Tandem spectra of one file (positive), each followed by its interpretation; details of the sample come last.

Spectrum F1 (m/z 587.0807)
strong (>30%): 303.0491 [C15H11O7+] 331.0439 [C16H11O8+]
medium (5-30%): 285.0384 [C15H9O6+] 304.0526 332.0473 527.0596 [C28H15O11+ (loss of C2H4O2)]
weak (<5%): 270.0153 323.6770 488.0359 499.0643
Ion C30H19O13+, likely [M+H]+ of C30H18O13; structure open. Observed at 5.8 min.

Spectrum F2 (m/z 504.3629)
strong (>30%): 86.0962 [C5H12N+] 100.1119 [C6H14N+] 200.1642 [C11H22NO2+] 214.1433 [C11H20NO3+] 228.1590 [C12H22NO3+]
medium (5-30%): 186.1486 [C10H20NO2+] 229.1624
weak (<5%): 101.1152 201.1678 215.1467 359.2528
Ion C25H50N3O7+, likely [M+NH4]+ of C25H46N2O7; structure open. Observed at 5.8 min.

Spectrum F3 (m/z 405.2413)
strong (>30%): 109.1010 [C8H13+] 243.1738 [C17H23O+ (loss of C10H10O2)] 405.2403 [C27H33O3+ precursor]
medium (5-30%): 67.0542 [C5H7+] 69.0698 [C5H9+] 81.0697 [C6H9+] 83.0489 [C5H7O+] 95.0853 [C7H11+] 105.0697 [C8H9+] 107.0853 [C8H11+] 119.0853 [C9H11+] 121.1010 [C9H13+] 131.0853 [C10H11+] 133.0645 [C9H9O+] 145.1009 [C11H13+] 159.0801 [C11H11O+] 159.1164 [C12H15+] 161.0957 [C11H13O+] 163.0749 [C10H11O2+] 187.1115 [C13H15O+] 201.1634 [C15H21+] 215.1790 [C16H23+ (loss of C11H10O3)] 225.0906 [C15H13O2+ (loss of C12H20O)] 241.0855 [C15H13O3+ (loss of C12H20)] 244.1775 305.1531 [C21H21O2+ (loss of C6H12O)] 307.1683 [C21H23O2+ (loss of C6H10O)] 387.2305 [C27H31O2+ (loss of H2O)]
Tentative composition C27H33O3+. Observed at 5.8 min.

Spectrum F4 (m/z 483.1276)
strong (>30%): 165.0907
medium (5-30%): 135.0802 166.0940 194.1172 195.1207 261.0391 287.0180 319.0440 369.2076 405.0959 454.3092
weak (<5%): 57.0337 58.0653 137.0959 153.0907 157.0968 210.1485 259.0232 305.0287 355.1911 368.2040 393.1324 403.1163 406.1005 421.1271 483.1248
Unknown. Observed at 5.9 min.

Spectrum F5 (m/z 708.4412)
strong (>30%): 95.0854 [C7H11+] 116.0704 [C5H10NO2+] 155.0811 [C7H11N2O2+] 162.0757 [C6H12NO4+] 164.0702 [C9H10NO2+] 247.1283 [C10H19N2O5+]
medium (5-30%): 69.0334 [C4H5O+] 81.0697 [C6H9+] 98.0598 [C5H8NO+] 99.0439 [C5H7O2+] 109.0646 [C7H9O+] 109.1011 [C8H13+] 121.0645 [C8H9O+] 123.0801 [C8H11O+] 144.0653 [C6H10NO3+] 149.0958 [C10H13O+] 151.1482 [C11H19+] 181.0604 [C8H9N2O3+] 201.1229 [C9H17N2O3+] 229.1180 [C10H17N2O4+] 232.1286 [C9H18N3O4+] 270.1441 [C12H20N3O4+] 271.1694 [C18H23O2+] 298.1392 [C13H20N3O5+] 301.2515 [C21H33O+] 319.2619 [C21H35O2+] 672.4197 [C37H58N3O8+ (loss of 2 H2O)] 690.4299 [C37H60N3O9+ (loss of H2O)]
Ion C37H62N3O10+, likely [M+H]+ of C37H61N3O10; structure open. Observed at 5.9 min.
Chance of each structure for C37H61N3O10 [M+H]+: C=C1NC(=O)C(C)C(CCC(C)C(=O)C=CC(C)(O)C(O)CCC(C)CCCCCC)OC(=O)C(CCCC(=O)O)NC(=O)C(C)CNC1=O (in silico) (0.11); none of these (0.89)

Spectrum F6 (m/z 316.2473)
strong (>30%): 90.0548 [C3H8NO2+]
medium (5-30%): 55.0545 [C4H7+] 57.0701 [C4H9+] 69.0698 [C5H9+] 71.0854 [C5H11+] 81.0697 [C6H9+] 83.0853 [C6H11+] 88.0391 [C3H6NO2+] 95.0853 [C7H11+] 97.1010 [C7H13+] 107.0853 [C8H11+] 109.1010 [C8H13+] 111.0802 [C7H11O+] 111.1166 [C8H15+] 121.1009 [C9H13+ (loss of C8H21NO4)] 125.1323 [C9H17+ (loss of C8H17NO4)] 135.1165 [C10H15+ (loss of C7H19NO4)] 191.1790 [C14H23+ (loss of C3H11NO4)] 209.1895 [C14H25O+ (loss of C3H9NO3)] 298.2369 [C17H32NO3+ (loss of H2O)]
weak (<5%): 67.0542 [C5H7+] 85.1009 [C6H13+] 93.0697 [C7H9+] 97.0646 [C6H9O+] 123.1165 [C9H15+ (loss of C8H19NO4)] 125.0959 [C8H13O+ (loss of C9H21NO3)] 149.1322 [C11H17+ (loss of C6H17NO4)] 316.2483 [C17H34NO4+ precursor]
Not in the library, but it fragments like 3-hydroxytetradecanoyl glycine (CCCCCCCCCCCC(O)CC(=O)NCC(=O)O) offset by +14.0157 = +CH2. (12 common, 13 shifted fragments) Formula C17H33NO4, [M+H]+. Probably one more CH2 (methylated form or homolog); the site is not known. Observed at 5.9 min.

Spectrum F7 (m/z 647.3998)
strong (>30%): 179.1063 [C11H15O2+] 232.1286 [C9H18N3O4+]
medium (5-30%): 84.0442 [C4H6NO+] 103.0864 [C4H11N2O+] 110.0598 [C6H8NO+] 129.0656 [C5H9N2O2+] 130.0496 [C5H8NO3+] 137.0595 [C8H9O2+] 147.0760 [C5H11N2O3+] 151.1114 [C10H15O+] 192.1014 [C11H14NO2+] 207.1011 [C12H15O3+] 214.1181 [C9H16N3O3+] 215.1022 [C9H15N2O4+] 345.2412 [C22H33O3+] 370.2732 [C24H36NO2+] 388.2835 [C24H38NO3+] 398.2677 [C25H36NO3+] 416.2784 [C25H38NO4+] 629.3803
weak (<5%): 101.0707 [C4H9N2O+] 157.0968 [C7H13N2O2+] 185.0917 [C8H13N2O3+] 186.0758 [C8H12NO4+] 225.1116 [C12H17O4+] 233.1321 250.1432 [C14H20NO3+] 501.3309 [C29H45N2O5+ (loss of C5H10N2O3)]
Composition C34H55N4O8+; not identified further. Observed at 5.9 min.

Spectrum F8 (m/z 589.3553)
strong (>30%): 589.3553 [C29H50N4NaO7+ precursor]
medium (5-30%): 461.2973 544.3348 [C28H47N3NaO6+ (loss of CH3NO)]
weak (<5%): 123.0526 [C4H8N2NaO+] 151.0476 [C5H8N2NaO2+] 152.0314 [C5H7NNaO3+] 169.0580 [C5H10N2NaO3+] 197.0897 [C7H14N2NaO3+] 223.0685 [C8H12N2NaO4+] 254.1107 [C9H17N3NaO4+] 264.0947 [C10H15N3NaO4+] 275.1360 [C13H20N2NaO3+] 280.1259 [C11H19N3NaO4+] 293.1465 [C13H22N2NaO4+] 325.1474 [C12H22N4NaO5+] 330.2393 351.1265 [C13H20N4NaO6+] 357.2500 375.1988 [C17H28N4NaO4+] 376.1837 [C17H27N3NaO5+] 376.2446 404.1786 [C18H27N3NaO6+ (loss of C11H23NO)] 421.2045 [C18H30N4NaO6+ (loss of C11H20O)] 442.3023 [C24H41N3NaO3+ (loss of C5H9NO4)] 443.2865 462.3006 545.3381 572.3287 [C29H47N3NaO7+ (loss of NH3)]
Ion C29H50N4NaO7+, likely [M+Na]+ of C29H50N4O7; structure open. Observed at 5.9 min.

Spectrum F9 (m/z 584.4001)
strong (>30%): 103.0864 [C4H11N2O+] 147.0760 [C5H11N2O3+] 214.1182 [C9H16N3O3+] 232.1287 [C9H18N3O4+] 265.2157 [C17H29O2+] 318.2419 [C20H32NO2+] 567.3740 [C29H51N4O7+ (loss of NH3)]
medium (5-30%): 84.0443 [C4H6NO+] 86.0597 [C4H8NO+] 95.0853 [C7H11+] 101.0707 [C4H9N2O+] 112.0756 [C6H10NO+] 129.0656 [C5H9N2O2+] 130.0497 [C5H8NO3+] 156.0650 [C7H10NO3+] 157.0967 [C7H13N2O2+] 185.0917 [C8H13N2O3+] 197.0918 [C9H13N2O3+] 215.1020 [C9H15N2O4+] 237.2208 [C16H29O+] 247.2049 [C17H27O+] 253.1544 [C13H21N2O3+] 266.2188 354.2633 [C20H36NO4+] 421.3050 [C24H41N2O4+ (loss of C5H13N3O3)] 437.2983 550.3470 568.3748
Ion C29H54N5O7+, likely [M+NH4]+ of C29H50N4O7; structure open. Observed at 5.9 min.

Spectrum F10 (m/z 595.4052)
strong (>30%): 214.1181 [C9H16N3O3+] 232.1286 [C9H18N3O4+] 265.2521 [C18H33O+] 293.2468 [C19H33O2+] 336.2888 [C21H38NO2+]
medium (5-30%): 81.0697 [C6H9+] 84.0442 [C4H6NO+] 86.0598 [C4H8NO+] 95.0853 [C7H11+] 101.0708 [C4H9N2O+] 103.0864 [C4H11N2O+] 129.0656 [C5H9N2O2+] 130.0496 [C5H8NO3+] 147.0761 [C5H11N2O3+] 151.1478 [C11H19+] 169.1584 [C11H21O+] 183.0768 [C8H11N2O3+] 185.0917 [C8H13N2O3+] 197.0919 [C9H13N2O3+] 215.1023 [C9H15N2O4+] 233.1319 310.2733 [C19H36NO2+] 311.2562 364.2836 [C22H38NO3+] 449.3363 [C26H45N2O4+ (loss of C5H10N2O3)] 465.3311 [C26H45N2O5+ (loss of C5H10N2O2)] 578.3792 [C31H52N3O7+ (loss of NH3)] 595.4057 [C31H55N4O7+ precursor]
Ion C31H55N4O7+, likely [M+H]+ of C31H54N4O7; structure open. Observed at 6.0 min.

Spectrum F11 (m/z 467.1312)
strong (>30%): 379.1167 [C22H19O6+ (loss of C3H4O3)] 439.1376 [C24H23O8+ (loss of CO)] 467.1330 [C25H23O9+ precursor]
medium (5-30%): 153.0541 [C8H9O3+] 207.0651 [C11H11O4+] 273.0747 [C15H13O5+ (loss of C10H10O4)] 285.0746 [C16H13O5+ (loss of C9H10O4)] 297.0750 [C17H13O5+ (loss of C8H10O4)] 336.0982 [C20H16O5+•] 337.1049 [C20H17O5+ (loss of C5H6O4)] 363.1218 [C22H19O5+ (loss of C3H4O4)] 364.0916 365.0999 [C21H17O6+ (loss of C4H6O3)] 367.0803 [C20H15O7+ (loss of C5H8O2)] 377.1375 [C23H21O5+ (loss of C2H2O4)] 380.1201 389.1011 [C23H17O6+ (loss of C2H6O3)] 390.1074 395.0749 [C21H15O8+ (loss of C4H8O)] 397.1269 [C22H21O7+ (loss of C3H2O2)] 407.1112 [C23H19O7+ (loss of C2H4O2)] 417.0960 [C24H17O7+ (loss of CH6O2)] 435.1055 [C24H19O8+ (loss of CH4O)] 440.1408
weak (<5%): 231.0286 [C12H7O5+] 335.0541 [C19H11O6+ (loss of C6H12O3)] 408.1145 424.0958
Composition C25H23O9+; not identified further. Observed at 6.0 min.

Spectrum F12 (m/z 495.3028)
strong (>30%): 368.2032 [C17H31NNaO6+ (loss of C7H13NO)]
medium (5-30%): 100.1118 [C6H14N+] 141.0519 [C5H10NaO3+] 250.1407 [C12H21NNaO3+] 268.1513 [C12H23NNaO4+] 369.2064 495.3029 [C24H44N2NaO7+ precursor]
weak (<5%): 200.1640 228.1589
Ion C24H44N2NaO7+, likely [M+Na]+ of C24H44N2O7; structure open. Observed at 6.1 min.

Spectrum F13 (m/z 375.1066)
strong (>30%): 289.0699 [C15H13O6+ (loss of C4H6O2)] 331.0804 [C17H15O7+ (loss of C2H4O)] 375.1067 [C19H19O8+ precursor]
medium (5-30%): 100.1119 149.0594 [C9H9O2+] 274.0466 [C14H10O6+•] 288.0621 290.0734
weak (<5%): 101.1152 315.0854 332.0840
Ion C19H19O8+, likely [M+H]+ of C19H18O8; structure open. Observed at 6.1 min.

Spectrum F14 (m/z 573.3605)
strong (>30%): 573.3603 [C29H50N4NaO6+ precursor]
medium (5-30%): 351.1264 [C13H20N4NaO6+] 427.2914 445.3023 528.3395 [C28H47N3NaO5+ (loss of CH3NO)] 556.3334 [C29H47N3NaO6+ (loss of NH3)]
weak (<5%): 123.0526 [C4H8N2NaO+] 126.0522 [C4H9NNaO2+] 151.0474 [C5H8N2NaO2+] 152.0315 [C5H7NNaO3+] 169.0580 [C5H10N2NaO3+] 223.0683 [C8H12N2NaO4+] 232.1288 237.0838 254.1104 264.0948 [C10H15N3NaO4+] 306.1052 [C12H17N3NaO5+] 314.2445 334.0997 [C13H17N3NaO6+] 341.2551 342.2398 352.1291 360.2489 426.3077 [C24H41N3NaO2+ (loss of C5H9NO4)] 428.2957 446.3055 529.3426 557.3372
Ion C29H50N4NaO6+, likely [M+Na]+ of C29H50N4O6; structure open. Observed at 6.1 min.

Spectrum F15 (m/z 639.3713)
strong (>30%): 639.3704 [C33H52N4NaO7+ precursor]
medium (5-30%): 232.1286 [C9H18N3O4+] 233.1319 511.3130 594.3499 [C32H49N3NaO6+ (loss of CH3NO)]
weak (<5%): 96.0441 [C5H6NO+] 103.0863 [C4H11N2O+] 123.0525 [C4H8N2NaO+] 130.0496 [C5H8NO3+] 137.0594 [C8H9O2+] 147.0760 [C5H11N2O3+] 152.0313 [C5H7NNaO3+] 214.1181 [C9H16N3O3+] 221.0527 [C8H10N2NaO4+] 254.1105 [C9H17N3NaO4+] 277.1146 304.0891 [C12H15N3NaO5+] 335.2558 [C19H36NaO3+] 336.2605 [C17H35N3NaO2+] 349.1108 [C13H18N4NaO6+] 350.1174 [C24H16NO2+] 360.1516 [C16H23N3NaO5+] 389.2870 [C20H38N4NaO2+] 405.1732 [C17H26N4NaO6+] 492.3153 [C25H45N2NaO6+•] 493.3017 512.3161 622.3434 [C33H49N3NaO7+ (loss of NH3)]
Ion C33H52N4NaO7+, likely [M+Na]+ of C33H52N4O7; structure open. Another ion of the same compound would help confirm this. Observed at 6.2 min.

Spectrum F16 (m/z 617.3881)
strong (>30%): 95.0853 [C7H11+] 130.0496 [C5H8NO3+] 147.0761 [C5H11N2O3+] 155.0811 [C7H11N2O2+] 164.0702 [C9H10NO2+] 232.1287 [C9H18N3O4+] 261.2207 [C18H29O+] 317.2466 [C21H33O2+] 617.3885 [C33H53N4O7+ precursor]
medium (5-30%): 69.0334 [C4H5O+] 81.0697 [C6H9+] 84.0442 [C4H6NO+] 95.0489 [C6H7O+] 101.0708 [C4H9N2O+] 103.0864 [C4H11N2O+] 107.0853 [C8H11+] 123.0801 [C8H11O+] 129.0655 [C5H9N2O2+] 172.1077 [C7H14N3O2+] 185.0917 [C8H13N2O3+] 193.1584 [C13H21O+] 214.1181 [C9H16N3O3+] 215.1022 [C9H15N2O4+] 283.1394 [C12H19N4O4+] 289.2520 [C20H33O+] 335.2572 [C21H35O3+] 386.2678 [C24H36NO3+] 600.3638 [C33H50N3O7+ (loss of NH3)]
Ion C33H53N4O7+, likely [M+H]+ of C33H52N4O7; structure open. Observed at 6.2 min.

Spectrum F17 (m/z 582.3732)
strong (>30%): 162.0757 [C6H12NO4+] 247.1283 [C10H19N2O5+] 265.2156 [C17H29O2+]
medium (5-30%): 81.0697 [C6H9+] 95.0853 [C7H11+] 98.0598 [C5H8NO+] 112.0755 [C6H10NO+] 114.0911 [C6H12NO+] 116.0703 [C5H10NO2+] 140.1067 [C8H14NO+] 144.0652 [C6H10NO3+] 157.0968 [C7H13N2O2+] 184.0966 [C9H14NO3+] 200.0914 [C9H14NO4+] 201.1229 [C9H17N2O3+] 229.1178 [C10H17N2O4+] 237.2207 [C16H29O+] 247.2044 [C17H27O+] 253.1542 [C13H21N2O3+] 283.2260 [C17H31O3+] 318.1653 [C13H24N3O6+] 318.2418 [C20H32NO2+] 326.2679 [C19H36NO3+] 336.2522 [C20H34NO3+] 354.2628 [C20H36NO4+] 421.3051 [C24H41N2O4+ (loss of C6H11NO4)] 439.3153 [C24H43N2O5+ (loss of C6H9NO3)] 582.3732 [C30H52N3O8+ precursor]
Ion C30H52N3O8+, likely [M+H]+ of C30H51N3O8; structure open. Observed at 6.2 min.

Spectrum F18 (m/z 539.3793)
strong (>30%): 84.0442 [C4H6NO+] 103.0864 [C4H11N2O+] 129.0655 [C5H9N2O2+] 130.0496 [C5H8NO3+] 147.0761 [C5H11N2O3+] 214.1181 [C9H16N3O3+] 232.1287 [C9H18N3O4+] 254.2473 [C16H32NO+] 280.2629 [C18H34NO+] 539.3807 [C28H51N4O6+ precursor]
medium (5-30%): 86.0598 [C4H8NO+] 101.0708 [C4H9N2O+] 104.1068 [C5H14NO+] 112.0755 [C6H10NO+] 156.0650 [C7H10NO3+] 157.0968 [C7H13N2O2+] 183.0761 [C8H11N2O3+] 185.0919 [C8H13N2O3+] 197.0917 [C9H13N2O3+] 215.1022 [C9H15N2O4+] 237.2208 [C16H29O+] 298.2736 [C18H36NO2+] 308.2573 [C19H34NO2+] 326.2682 [C19H36NO3+] 393.3100 [C23H41N2O3+ (loss of C5H10N2O3)] 409.3050 [C23H41N2O4+ (loss of C5H10N2O2)] 411.3207 [C23H43N2O4+ (loss of C5H8N2O2)] 522.3528 [C28H48N3O6+ (loss of NH3)]
Ion C28H51N4O6+, likely [M+H]+ of C28H50N4O6; structure open. Observed at 6.2 min.

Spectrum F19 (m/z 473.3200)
strong (>30%): 100.1118 [C6H14N+] 200.1642 [C11H22NO2+] 228.1589 [C12H22NO3+]
weak (<5%): 71.0854 81.0697 95.0854 101.1152 136.9996 155.0100 172.1328 174.1486 201.1675 229.1623 261.2207 427.2794
Composition C24H45N2O7+; not identified further. Observed at 6.2 min.

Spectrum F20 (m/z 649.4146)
strong (>30%): 201.0866 [C8H13N2O4+] 230.1131 [C9H16N3O4+] 248.1236 [C9H18N3O5+] 275.2364 [C19H31O+]
medium (5-30%): 69.0334 [C4H5O+] 69.0699 [C5H9+] 81.0698 [C6H9+] 95.0854 [C7H11+] 100.0391 [C4H6NO2+] 107.0853 [C8H11+] 109.1010 [C8H13+] 123.0802 [C8H11O+] 145.0605 [C5H9N2O3+] 146.0445 [C5H8NO4+] 151.0752 [C9H11O2+] 156.0652 [C7H10NO3+] 163.0710 [C5H11N2O4+] 183.0761 [C8H11N2O3+] 195.0763 [C9H11N2O3+] 213.0866 [C9H13N2O4+] 276.2399 303.2675 [C21H35O+] 331.2622 [C22H35O2+] 374.3044 [C24H40NO2+] 402.2992 [C25H40NO3+] 631.4041 [C34H55N4O7+ (loss of H2O)] 632.3953 649.4167 [C34H57N4O8+ precursor]
Ion C34H57N4O8+, likely [M+H]+ of C34H56N4O8; structure open. Observed at 6.3 min.

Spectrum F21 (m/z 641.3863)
strong (>30%): 641.3862 [C33H54N4NaO7+ precursor]
medium (5-30%): 86.0963 [C5H12N+] 196.1329 [C11H18NO2+] 214.1433 [C11H20NO3+] 216.1228 [C10H18NO4+] 382.2702 407.1893 [C17H28N4NaO6+] 513.3286 596.3654 [C32H51N3NaO6+ (loss of CH3NO)]
weak (<5%): 100.1120 [C6H14N+] 176.0550 [C6H10NO5+] 186.1486 [C10H20NO2+] 194.0652 [C6H12NO6+] 210.1484 [C12H20NO2+] 230.1385 [C11H20NO4+] 261.1060 [C8H18N2NaO6+] 279.1328 [C14H19N2O4+] 351.1264 [C13H20N4NaO6+] 362.1675 [C16H25N3NaO5+] 409.2822 [C24H38N2NaO2+] 427.2867 428.2754 494.3354 495.3191 512.3145 514.3318 597.3685 624.3610 [C33H51N3NaO7+ (loss of NH3)]
Ion C33H54N4NaO7+, likely [M+Na]+ of C33H54N4O7; structure open. Observed at 6.3 min.

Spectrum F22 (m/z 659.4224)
strong (>30%): 86.0962 [C5H12N+] 100.1119 [C6H14N+] 186.1485 [C10H20NO2+] 196.1329 [C11H18NO2+] 210.1484 [C12H20NO2+] 214.1433 [C11H20NO3+] 216.1226 [C10H18NO4+] 642.3943 [C32H56N3O10+ (loss of NH3)]
medium (5-30%): 130.0496 [C5H8NO3+] 168.1016 [C9H14NO2+] 172.1329 [C9H18NO2+] 182.1172 [C10H16NO2+] 186.1128 [C9H16NO3+] 198.1122 [C10H16NO3+] 200.1279 [C10H18NO3+] 200.1645 [C11H22NO2+] 215.1465 228.1590 [C12H22NO3+] 230.1382 [C11H20NO4+] 232.1299 275.2367 [C19H31O+] 314.1956 [C16H28NO5+] 316.1747 [C15H26NO6+] 395.1528 [C14H25N3O10+•] 427.2784 [C22H39N2O6+] 429.2579 [C21H37N2O7+] 624.3837 [C32H54N3O9+ (loss of H2O + NH3)] 643.3975
Ion C32H59N4O10+, likely [M+NH4]+ of C32H55N3O10; structure open. Observed at 6.4 min.

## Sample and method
Source: Alternaria
Acquired on: Q Exactive
Sample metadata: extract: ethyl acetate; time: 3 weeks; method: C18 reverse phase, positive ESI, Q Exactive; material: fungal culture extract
Project: Chemical and Genetic Fungal Diversity
Accession: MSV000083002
